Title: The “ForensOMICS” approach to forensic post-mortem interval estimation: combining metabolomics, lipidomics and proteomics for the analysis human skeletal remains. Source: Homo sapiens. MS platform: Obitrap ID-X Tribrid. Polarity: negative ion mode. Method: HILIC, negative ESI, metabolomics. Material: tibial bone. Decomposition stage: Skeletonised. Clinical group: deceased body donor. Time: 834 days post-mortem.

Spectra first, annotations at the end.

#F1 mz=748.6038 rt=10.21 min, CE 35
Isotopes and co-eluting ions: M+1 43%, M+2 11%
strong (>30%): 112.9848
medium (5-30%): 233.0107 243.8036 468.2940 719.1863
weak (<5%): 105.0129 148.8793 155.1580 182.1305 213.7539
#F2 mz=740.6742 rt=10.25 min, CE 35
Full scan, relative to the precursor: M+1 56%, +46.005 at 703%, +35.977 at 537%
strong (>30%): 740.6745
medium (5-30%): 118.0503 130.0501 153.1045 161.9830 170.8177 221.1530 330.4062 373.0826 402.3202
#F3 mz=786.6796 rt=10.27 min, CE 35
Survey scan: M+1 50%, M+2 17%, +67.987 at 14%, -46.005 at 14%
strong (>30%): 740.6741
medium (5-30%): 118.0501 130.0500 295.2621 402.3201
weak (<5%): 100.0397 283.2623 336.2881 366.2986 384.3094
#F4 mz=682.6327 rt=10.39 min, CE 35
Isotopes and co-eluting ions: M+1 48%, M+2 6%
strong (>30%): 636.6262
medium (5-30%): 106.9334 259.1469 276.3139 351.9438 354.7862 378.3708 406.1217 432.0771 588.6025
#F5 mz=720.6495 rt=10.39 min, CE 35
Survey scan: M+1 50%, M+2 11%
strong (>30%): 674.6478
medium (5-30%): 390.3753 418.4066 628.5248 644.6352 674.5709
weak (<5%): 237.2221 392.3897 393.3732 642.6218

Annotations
F1 (748.6038): Ion formula C43H83NNaO7-; adduct and structure open. Another ion of the same compound would help confirm this.
Peak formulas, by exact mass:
  112.9848 C2H2NaO4-
  468.2940 C23H43NNaO7-
F2 (740.6742): Ion formula C45H90NO6-; adduct and structure open. Another ion of the same compound would help confirm this.
Peak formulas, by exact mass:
  118.0503 C4H8NO3-
  130.0501 C5H8NO3-
  221.1530 C14H21O2-
  402.3202 C22H44NO5-
  740.6745 precursor
F3 (786.6796): Ion formula C46H92NO8-; adduct and structure open. Likely class: Sphingolipids.
Peak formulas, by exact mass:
  118.0501 C4H8NO3-
  130.0500 C5H8NO3-
  295.2621 C19H35O2-
  402.3201 C22H44NO5-
  740.6741 C45H90NO6- (loss of CH2O2)
F4 (682.6327): Ion formula C42H84NO5-; adduct and structure open. Likely class: Sphingolipids.
Peak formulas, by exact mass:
  378.3708 C25H48NO-
  588.6025 C40H78NO- (loss of C2H6O4)
  636.6262 C41H82NO3- (loss of CH2O2)
F5 (720.6495): Ion formula C45H86NO5-; adduct and structure open. Likely class: Sphingolipids.
Peak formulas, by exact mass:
  390.3753 C26H48NO-
  392.3897 C26H50NO-
  418.4066 C28H52NO-
  644.6352 C43H82NO2- (loss of C2H4O3)
  674.6478 C44H84NO3- (loss of CH2O2)
